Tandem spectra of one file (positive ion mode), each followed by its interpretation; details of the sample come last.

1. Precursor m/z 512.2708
above 60% of base peak at m/z 153.1274 [C10H17O+].
25-60% at m/z 85.0285 [C4H5O2+]	181.0495 [C9H9O4+].
5-25% at m/z 69.0338 [C4H5O+]	71.0494 [C4H7O+]	81.0701 [C6H9+]	93.0699 [C7H9+]	97.0284 [C5H5O2+]	107.0855 [C8H11+]	127.0392 [C6H7O3+]	135.1170 [C10H15+]	145.0497 [C6H9O4+]	151.0391 [C8H7O3+]	154.1305	167.0703 [C9H11O3+].
below 5% at m/z 68.9161	86.0318	109.0285	137.0600	167.0340	216.0229	267.0924	278.8595	433.8767	460.7127.
Call: Likely formula C22H38O12 ([M+NH4]+, ion C22H42NO12+). Confidence 0.95. Retention 162 s.

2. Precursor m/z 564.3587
above 60% of base peak at m/z 89.0597 [C4H9O2+].
25-60% at m/z 133.0862 [C6H13O3+].
5-25% at m/z 87.0441 [C4H7O2+]	177.1123 [C8H17O4+].
below 5% at m/z 73.0650 [C4H9O+]	90.0631	107.0703	117.0911 [C6H13O2+]	131.0706 [C6H11O3+]	134.0894	175.0967 [C8H15O4+]	221.1382 [C10H21O5+].
Call: C24H50O13, [M+NH4]+: dodecaethylene glycol or an isomer (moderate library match). OCCOCCOCCOCCOCCOCCOCCOCCOCCOCCOCCOCCO. Compound class: Organic oxygen compounds / Organooxygen compounds. Retention 163 s.

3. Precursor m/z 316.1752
above 60% of base peak at m/z 99.0440 [C5H7O2+].
25-60% at m/z 74.0967	265.1433	281.1381 [C15H21O5+ loss of H2O + NH3].
5-25% at m/z 71.0494 [C4H7O+]	85.0648 [C5H9O+]	93.0699 [C7H9+]	95.0490 [C6H7O+]	101.0597 [C5H9O2+]	109.0649 [C7H9O+]	111.0804 [C7H11O+]	119.0856 [C9H11+]	121.1013 [C9H13+]	123.0806 [C8H11O+]	135.0806 [C9H11O+]	137.0963 [C9H13O+]	155.1067 [C9H15O2+]	165.0910 [C10H13O2+]	181.0859 [C10H13O3+]	183.1018 [C10H15O3+]	195.1019 [C11H15O3+]	199.0969 [C10H15O4+]	201.1273 [C14H17O+]	203.1070 [C13H15O2+]	219.1380 [C14H19O2+ loss of CH7NO4]	221.1171 [C13H17O3+ loss of C2H9NO3]	237.1484 [C14H21O3+ loss of CH5NO3]	245.1173 [C15H17O3+ loss of H9NO3]	247.1326	255.1592 [C14H23O4+ loss of CH3NO2]	263.1277 [C15H19O4+ loss of 2 H2O + NH3]	282.1424	283.1539.
below 5% at m/z 97.0649 [C6H9O+]	163.0751 [C10H11O2+]	205.1224 [C13H17O2+].
Call: Ion formula C15H26NO6+; adduct and structure open. Confidence 1.00. Retention 164 s.

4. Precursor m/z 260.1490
above 60% of base peak at m/z 183.1018 [C10H15O3+ loss of C2H7NO2]	207.1017 [C12H15O3+ loss of 2 H2O + NH3]	243.1226 [C12H19O5+ loss of NH3].
25-60% at m/z 99.0440 [C5H7O2+]	123.0805 [C8H11O+]	143.1068 [C8H15O2+]	165.0910 [C10H13O2+ loss of C2H9NO3]	179.1068 [C11H15O2+ loss of CH7NO3]	225.1120 [C12H17O4+ loss of H2O + NH3].
5-25% at m/z 81.0701 [C6H9+]	93.0698 [C7H9+]	95.0855 [C7H11+]	101.0597 [C5H9O2+]	107.0856 [C8H11+]	119.0857 [C9H11+]	125.0599 [C7H9O2+]	125.0963 [C8H13O+]	129.0548 [C6H9O3+]	137.0964 [C9H13O+]	147.0806 [C10H11O+]	149.0961 [C10H13O+]	151.1118 [C10H15O+]	155.1065 [C9H15O2+]	161.0960 [C11H13O+ loss of CH9NO4]	167.1067 [C10H15O2+ loss of C2H7NO3]	184.1051	189.0912 [C12H13O2+ loss of H9NO3]	189.1275	207.1381	208.1050	225.1483	244.1259.
below 5% at m/z 71.0493 [C4H7O+]	85.0285 [C4H5O2+]	97.0648 [C6H9O+]	133.1013 [C10H13+].
Call: Ion formula C12H22NO5+; adduct and structure open. Confidence 1.00. Retention 165 s.

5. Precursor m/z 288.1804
above 60% of base peak at m/z 99.0441 [C5H7O2+]	141.0912 [C8H13O2+]	149.0962 [C10H13O+]	207.1380 [C13H19O2+ loss of CH7NO3]	253.1435 [C14H21O4+ loss of H2O + NH3].
25-60% at m/z 81.0699 [C6H9+]	95.0855 [C7H11+]	101.0598 [C5H9O2+]	107.0856 [C8H11+]	123.0806 [C8H11O+]	142.0945	143.1069 [C8H15O2+]	189.1273 [C13H17O+ loss of CH9NO4]	195.1017 [C11H15O3+ loss of C3H11NO2]	209.1536 [C13H21O2+ loss of CH5NO3]	225.1481 [C13H21O3+ loss of CH5NO2]	227.1641 [C13H23O3+ loss of CH3NO2]	235.1329 [C14H19O3+ loss of 2 H2O + NH3].
5-25% at m/z 71.0494 [C4H7O+]	83.0492 [C5H7O+]	85.0648 [C5H9O+]	93.0700 [C7H9+]	97.0647 [C6H9O+]	109.0649 [C7H9O+]	125.0599 [C7H9O2+]	125.0963 [C8H13O+]	127.0755 [C7H11O2+]	137.0963 [C9H13O+]	147.0806 [C10H11O+]	153.0911 [C9H13O2+]	165.0909	167.1068 [C10H15O2+]	209.1175 [C12H17O3+ loss of C2H9NO2]	217.1221 [C14H17O2+ loss of H9NO3]	253.1071	255.1229.
Call: Likely formula C14H22O5 ([M+NH4]+, ion C14H26NO5+). Confidence 0.96. Retention 165 s.

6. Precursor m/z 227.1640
above 60% of base peak at m/z 99.0441 [C5H7O2+]	123.0806 [C8H11O+]	151.1118 [C10H15O+ loss of C3H8O2]	209.1538 [C13H21O2+ loss of H2O].
25-60% at m/z 71.0494 [C4H7O+]	99.0804 [C6H11O+]	109.1013 [C8H13+]	133.1014 [C10H13+ loss of C3H10O3]	155.0703 [C8H11O3+ loss of C5H12]	173.1326 [C13H17+ loss of 3 H2O]	181.0497	191.1433 [C13H19O+ loss of 2 H2O].
5-25% at m/z 73.0286 [C3H5O2+]	81.0700 [C6H9+]	85.0649 [C5H9O+]	93.0699 [C7H9+]	95.0855 [C7H11+]	105.0700 [C8H9+]	107.0856 [C8H11+]	109.0649 [C7H9O+]	111.0805 [C7H11O+]	119.0857 [C9H11+]	121.1013 [C9H13+]	123.1170 [C9H15+]	125.0964 [C8H13O+]	127.0755 [C7H11O2+]	127.1119 [C8H15O+]	131.0858 [C10H11+ loss of C3H12O3]	135.0807	140.0471	149.0961 [C10H13O+ loss of C3H10O2]	149.1326 [C11H17+ loss of C2H6O3]	152.1152	153.0911 [C9H13O2+ loss of C4H10O]	167.1430 [C11H19O+ loss of C2H4O2]	210.1572.
Call: Ion formula C13H23O3+; adduct and structure open. Confidence 1.00. May be an in-source fragment of scan 5. Retention 166 s.

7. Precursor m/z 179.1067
above 60% of base peak at m/z 97.0284 [C5H5O2+ loss of C6H10].
25-60% at m/z 133.1014 [C10H13+ loss of CH2O2].
5-25% at m/z 69.0338 [C4H5O+]	79.0544 [C6H7+]	81.0700 [C6H9+ loss of C5H6O2]	89.0597	91.0542 [C7H7+ loss of C4H8O2]	93.0699 [C7H9+ loss of C4H6O2]	95.0491 [C6H7O+ loss of C5H8O]	98.0318	99.0441 [C5H7O2+ loss of C6H8]	105.0700 [C8H9+ loss of C3H6O2]	107.0856 [C8H11+ loss of C3H4O2]	109.0648 [C7H9O+ loss of C4H6O]	109.1012 [C8H13+ loss of C3H2O2]	111.9684	119.0857 [C9H11+ loss of C2H4O2]	121.0649 [C8H9O+ loss of C3H6O]	121.1014 [C9H13+ loss of C2H2O2]	135.0808 [C9H11O+ loss of C2H4O]	137.0963 [C9H13O+ loss of C2H2O]	143.0859 [C11H11+ loss of 2 H2O]	151.1119 [C10H15O+ loss of CO]	161.0961 [C11H13O+ loss of H2O]	171.0652	179.1068 [C11H15O2+ precursor].
below 5% at m/z 55.0547	67.0545 [C5H7+]	71.0494	83.0492	95.0855 [C7H11+ loss of C4H4O2]	107.0491 [C7H7O+ loss of C4H8O]	110.0363	111.0441 [C6H7O2+ loss of C5H8]	123.0443 [C7H7O2+ loss of C4H8]	123.0808 [C8H11O+ loss of C3H4O].
Call: Ion formula C11H15O2+; adduct and structure open. Confidence 0.99. Retention 166 s.

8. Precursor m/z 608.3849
above 60% of base peak at m/z 89.0597 [C4H9O2+].
25-60% at m/z 133.0862 [C6H13O3+].
5-25% at m/z 87.0441 [C4H7O2+]	177.1123 [C8H17O4+].
below 5% at m/z 73.0650 [C4H9O+]	90.0631	107.0704	117.0912 [C6H13O2+]	131.0705	134.0895	175.0964	221.1382 [C10H21O5+].
Call: Level 3: C26H54O14 | [M+NH4]+ | HO-PEG13-OH or isomer | OCCOCCOCCOCCOCCOCCOCCOCCOCCOCCOCCOCCOCCO. Retention 167 s.

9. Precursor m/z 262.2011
above 60% of base peak at m/z 109.1012 [C8H13+]	127.1118 [C8H15O+]	209.1537 [C13H21O2+ loss of 2 H2O + NH3]	227.1639 [C13H23O3+ loss of H2O + NH3].
25-60% at m/z 151.1117 [C10H15O+].
5-25% at m/z 71.0494 [C4H7O+]	85.0648 [C5H9O+]	99.0440 [C5H7O2+]	99.0804 [C6H11O+]	110.1045	121.1012 [C9H13+]	123.0805 [C8H11O+]	127.0755 [C7H11O2+]	128.1152	133.1013 [C10H13+]	149.1325 [C11H17+]	167.1430 [C11H19O+ loss of C2H9NO3]	169.1223 [C10H17O2+ loss of C3H11NO2]	173.1326 [C13H17+ loss of H11NO4]	191.1432 [C13H19O+ loss of H9NO3]	210.1570	228.1673.
below 5% at m/z 81.0699	93.0698 [C7H9+]	95.0855 [C7H11+]	105.0699	107.0855 [C8H11+]	119.0856	123.1169	125.0962	135.0806	137.0963	139.1119	152.1151	153.0910	192.1466.
Call: Likely formula C13H24O4 ([M+NH4]+, ion C13H28NO4+). Confidence 0.99. Retention 168 s.
Structure candidates for C13H24O4 [M+NH4]+, most likely first: 0.11 CC(=O)CCC(O)C1(C)CCC(C(C)(C)O)O1; 0.89 not listed

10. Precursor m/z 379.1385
above 60% of base peak at m/z 181.0497 [C9H9O4+]	207.0654 [C11H11O4+].
25-60% at m/z 179.0704 [C10H11O3+].
5-25% at m/z 167.0704 [C9H11O3+]	181.0859 [C10H13O3+]	182.0532	208.0688	273.1119 [C16H17O4+]	301.1068 [C17H17O5+ loss of C2H6O3]	333.1332 [C18H21O6+ loss of CH2O2].
below 5% at m/z 81.0700	91.8890	95.0855	97.0649	99.0440	105.0700	107.0856	109.0650	111.0443	119.0492	121.0649 [C8H9O+]	123.0806	125.0601	137.0600	151.0394	153.0545 [C8H9O3+]	155.1068	161.0598	165.0549	171.0653	180.0742	193.0863	213.0914	241.0855 [C15H13O3+]	269.0812 [C16H13O4+]	334.1369.
Call: Likely formula C19H22O8 ([M+H]+, ion C19H23O8+). Confidence 0.95. Retention 169 s.
Structure candidates for C19H22O8 [M+H]+, most likely first: 0.18 COc1cc(C(=O)C(CO)c2cc(OC)c(O)c(OC)c2)cc(OC)c1O; 0.07 COc1cc(C(=O)C(CO)Oc2c(OC)cccc2OC)cc(OC)c1O; 0.75 not listed

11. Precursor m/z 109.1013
above 60% of base peak at m/z 67.0545 [C5H7+ loss of C3H6]	87.0041	109.1013 [C8H13+ precursor].
25-60% at m/z 81.0700 [C6H9+ loss of C2H4].
5-25% at m/z 55.0547 [C4H7+ loss of C4H6]	77.9989	79.0544 [C6H7+ loss of C2H6]	96.0093	100.0244	105.0034.
below 5% at m/z 53.0391	56.9653	65.0390	68.0579	68.9824	69.0702	70.0652	72.9374	82.0652	82.0733	83.0493	86.0064	88.0042	90.9477	97.0096	107.0856.
Call: Ion formula C8H13+; adduct and structure open. Confidence 1.00. Retention 169 s.

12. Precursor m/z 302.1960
above 60% of base peak at m/z 127.0756 [C7H11O2+].
25-60% at m/z 83.0492 [C5H7O+]	99.0441 [C5H7O2+]	249.1484 [C15H21O3+ loss of 2 H2O + NH3]	267.1590 [C15H23O4+ loss of H2O + NH3].
5-25% at m/z 71.0494 [C4H7O+]	74.0966	93.0698 [C7H9+]	97.0648 [C6H9O+]	99.0805 [C6H11O+]	101.0597 [C5H9O2+]	107.0856 [C8H11+]	109.0649 [C7H9O+]	121.1014 [C9H13+]	123.0442 [C7H7O2+]	123.0807 [C8H11O+]	125.0963 [C8H13O+]	128.0789	135.0807 [C9H11O+]	137.0600 [C8H9O2+]	141.0912 [C8H13O2+]	149.0962 [C10H13O+]	151.0390 [C8H7O3+]	153.0911 [C9H13O2+]	163.1117 [C11H15O+]	167.1068 [C10H15O2+]	171.1168 [C13H15+]	173.0964 [C12H13O+]	181.1224 [C11H17O2+]	189.1276 [C13H17O+]	191.1069 [C12H15O2+]	209.1175 [C12H17O3+ loss of C3H11NO2]	231.1378 [C15H19O2+ loss of H9NO3]	249.1847	267.1955	268.1624.
Call: Ion formula C15H28NO5+; adduct and structure open. Confidence 0.99. Retention 169 s.

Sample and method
Species: Homo sapiens
Acquired on: Q Exactive
Preparation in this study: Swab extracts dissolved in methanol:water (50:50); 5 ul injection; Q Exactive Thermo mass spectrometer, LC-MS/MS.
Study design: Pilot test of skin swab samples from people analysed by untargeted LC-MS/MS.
This injection: extract: methanol:water (50:50); method: Q Exactive, LC-MS/MS; material: skin swab
Dataset: CMI Loreal pilot swab samples test
Keywords: skin
MassIVE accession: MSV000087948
